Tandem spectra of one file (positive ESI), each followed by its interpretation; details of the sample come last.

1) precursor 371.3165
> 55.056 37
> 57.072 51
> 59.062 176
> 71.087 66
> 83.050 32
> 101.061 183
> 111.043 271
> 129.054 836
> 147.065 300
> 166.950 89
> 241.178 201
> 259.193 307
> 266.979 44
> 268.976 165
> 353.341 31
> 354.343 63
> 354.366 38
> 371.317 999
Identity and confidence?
Ion formula C22H43O4+; adduct and structure open. This ion alone may not settle the call. Retention time: 4.3 min.
Annotated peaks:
- 101.061: C5H9O2+
- 111.043: C6H7O2+
- 129.054: C6H9O3+
- 147.065: C6H11O4+
- 371.317: C22H43O4+ precursor

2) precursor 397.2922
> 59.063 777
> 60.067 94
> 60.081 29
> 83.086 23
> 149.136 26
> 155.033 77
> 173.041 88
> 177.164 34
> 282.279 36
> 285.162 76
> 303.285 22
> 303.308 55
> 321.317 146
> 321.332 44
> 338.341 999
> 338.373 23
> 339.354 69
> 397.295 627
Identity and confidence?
No annotation. Retention time: 4.5 min.

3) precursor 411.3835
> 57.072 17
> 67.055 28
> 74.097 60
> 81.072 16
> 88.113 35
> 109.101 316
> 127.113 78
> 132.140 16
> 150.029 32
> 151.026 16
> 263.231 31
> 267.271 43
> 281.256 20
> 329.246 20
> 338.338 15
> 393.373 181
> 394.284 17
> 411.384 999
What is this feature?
Ion formula C26H51O3+; adduct and structure open. This ion alone may not settle the call. Retention time: 4.5 min.
Annotated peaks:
- 67.055: C5H7+
- 109.101: C8H13+
- 393.373: C26H49O2+ (loss of H2O)
- 411.384: C26H51O3+ precursor

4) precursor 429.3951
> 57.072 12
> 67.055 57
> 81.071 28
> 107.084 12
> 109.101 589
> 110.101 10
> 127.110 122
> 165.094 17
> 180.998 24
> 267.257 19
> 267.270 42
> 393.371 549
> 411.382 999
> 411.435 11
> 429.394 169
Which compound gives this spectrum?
Ion C26H53O4+, likely [M+H]+ of C26H52O4; structure open. Class: Fatty Acyls. Retention time: 4.6 min.
Annotated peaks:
- 67.055: C5H7+
- 109.101: C8H13+
- 267.270: C18H35O+ (loss of C8H18O3)
- 393.371: C26H49O2+ (loss of 2 H2O)
- 411.382: C26H51O3+ (loss of H2O)
- 429.394: C26H53O4+ precursor

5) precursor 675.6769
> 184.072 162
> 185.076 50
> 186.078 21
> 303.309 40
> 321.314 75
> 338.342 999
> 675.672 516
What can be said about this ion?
Ion formula C44H87N2O2+; adduct and structure open. Retention time: 4.6 min.
Annotated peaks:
- 321.314: C22H41O+
- 338.342: C22H44NO+
- 675.672: C44H87N2O2+ precursor

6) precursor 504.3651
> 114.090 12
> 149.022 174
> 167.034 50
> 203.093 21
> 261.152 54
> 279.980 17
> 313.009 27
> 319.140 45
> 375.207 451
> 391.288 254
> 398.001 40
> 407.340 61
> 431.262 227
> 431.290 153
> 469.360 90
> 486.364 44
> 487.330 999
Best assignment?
Not annotated. Retention time: 5.0 min.

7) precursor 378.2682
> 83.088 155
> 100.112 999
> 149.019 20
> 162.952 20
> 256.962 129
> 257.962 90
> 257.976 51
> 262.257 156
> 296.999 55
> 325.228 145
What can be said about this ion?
Not annotated. Retention time: 5.1 min.

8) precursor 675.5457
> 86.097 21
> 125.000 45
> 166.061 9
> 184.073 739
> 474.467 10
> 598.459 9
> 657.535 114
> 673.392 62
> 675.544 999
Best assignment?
Fragments are those of a sphingomyelin. Mass fits SM 32:1;O2, C37H75N2O6P, as [M+H]+. Retention time: 5.2 min.
Annotated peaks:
- 125.000: C2H6O4P+
- 184.073: C5H15NO4P+
- 657.535: C37H74N2O5P+ (loss of H2O)
- 675.544: C37H76N2O6P+ precursor

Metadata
Sample origin: Homo sapiens
This injection: time: baseline; clinical group: fatty liver disease (NAFLD); material: serum; method: positive mode QTOF; treatment: subcutaneous leptin
Dataset: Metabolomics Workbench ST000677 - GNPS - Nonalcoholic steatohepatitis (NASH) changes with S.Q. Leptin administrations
Tags: Metabolomics Workbench, ST000677, MS analysis
